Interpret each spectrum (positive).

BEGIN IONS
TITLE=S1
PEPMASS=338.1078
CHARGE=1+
110.072 32
125.048 94 C6H7NO2+•
156.077 55
178.051 38 C9H8NO3+
196.061 39 C9H10NO4+
224.056 56 C10H10NO5+
242.067 91 C10H12NO6+ (loss of C2H8O4)
302.088 100 C12H16NO8+ (loss of 2 H2O)
320.098 28 C12H18NO9+ (loss of H2O)
320.135 33
END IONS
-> Ion formula C12H20NO10+; adduct and structure open. RT 2.4 min.

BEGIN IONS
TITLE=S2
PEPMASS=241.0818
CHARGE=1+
81.034 100 C5H5O+
84.045 38 C4H6NO+
130.050 17 C5H8NO3+
151.123 39
168.102 6
186.113 7
223.072 11 C10H11N2O4+ (loss of H2O)
223.109 7
224.093 6
241.085 18 precursor
END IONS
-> Ion formula C10H13N2O5+; adduct and structure open. Likely class: Carboxylic acids and derivatives. RT 2.4 min.

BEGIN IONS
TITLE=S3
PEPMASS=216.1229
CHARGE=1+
72.082 12 C4H10N+
84.082 23 C5H10N+
85.029 2 C4H5O2+
86.097 4 C5H12N+
114.092 5 C6H12NO+
136.076 2 C8H10NO+ (loss of C2H8O3)
154.087 3 C8H12NO2+ (loss of C2H6O2)
156.102 3 C8H14NO2+ (loss of C2H4O2)
198.113 8 C10H16NO3+ (loss of H2O)
216.124 100 precursor
END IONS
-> Ion formula C10H18NO4+; adduct and structure open. RT 2.4 min.

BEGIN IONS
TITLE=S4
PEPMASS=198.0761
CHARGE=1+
97.029 4 C5H5O2+
108.045 4 C6H6NO+ (loss of C3H6O3)
112.040 4 C5H6NO2+ (loss of C4H6O2)
136.040 5 C7H6NO2+ (loss of C2H6O2)
136.076 14 C8H10NO+ (loss of CH2O3)
140.035 7 C6H6NO3+ (loss of C3H6O)
154.050 71 C7H8NO3+ (loss of C2H4O)
180.066 12 C9H10NO3+ (loss of H2O)
180.102 4
198.077 100 precursor
END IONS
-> Ion formula C9H12NO4+; adduct and structure open. RT 2.4 min.

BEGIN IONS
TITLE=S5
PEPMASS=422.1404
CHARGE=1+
102.056 26 C4H8NO2+
118.050 84 C4H8NO3+
128.071 20 C6H10NO2+
148.061 18 C5H10NO4+
229.083 32 C9H13N2O5+
230.066 24 C9H12NO6+
247.093 100 C9H15N2O6+
259.093 23 C10H15N2O6+
338.209 23
404.159 33
END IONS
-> Likely formula C15H23N3O11 ([M+H]+, ion C15H24N3O11+). RT 2.4 min.

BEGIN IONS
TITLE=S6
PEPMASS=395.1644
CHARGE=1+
72.082 29 C4H10N+
110.072 18
150.092 22 C9H12NO+
156.077 24
216.124 17 C10H18NO4+
221.105 16
249.099 22 C10H17O7+
311.124 100 C14H19N2O6+ (loss of CH8O4)
341.135 16 C15H21N2O7+ (loss of 3 H2O)
359.146 26 C15H23N2O8+ (loss of 2 H2O)
END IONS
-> Likely formula C15H26N2O10 ([M+H]+, ion C15H27N2O10+). RT 2.4 min.
Possible structures for C15H26N2O10 [M+H]+ (probability): CC(C)C(NCC1(O)OCC(O)C(O)C1O)C(=O)NC(CC(=O)O)C(=O)O: 15%; not listed: 85%

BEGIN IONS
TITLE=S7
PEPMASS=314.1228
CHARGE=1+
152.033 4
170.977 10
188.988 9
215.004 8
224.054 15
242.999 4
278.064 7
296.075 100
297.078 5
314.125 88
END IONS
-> Unknown. RT 2.4 min.

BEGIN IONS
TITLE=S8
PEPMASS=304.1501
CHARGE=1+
128.071 75 C6H10NO2+
129.075 49
142.050 80 C6H8NO3+
160.061 55 C6H10NO4+
172.097 63 C8H14NO3+
227.103 100 C10H15N2O4+ (loss of C2H7NO2)
268.081 58
269.114 52 C12H17N2O5+ (loss of H2O + NH3)
286.093 75
287.125 96 C12H19N2O6+ (loss of NH3)
END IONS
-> Ion formula C12H22N3O6+; adduct and structure open. RT 2.4 min.

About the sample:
Source given for the study: cereal vinegar sediment (food)
Acquired on: Q Exactive HF-X
Study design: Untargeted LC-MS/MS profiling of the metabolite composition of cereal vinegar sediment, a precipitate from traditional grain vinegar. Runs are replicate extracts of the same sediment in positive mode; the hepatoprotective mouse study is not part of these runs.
Method: positive mode, HSS T3, Q Exactive HF-X
Extract: 80% methanol
Material: cereal vinegar sediment
Data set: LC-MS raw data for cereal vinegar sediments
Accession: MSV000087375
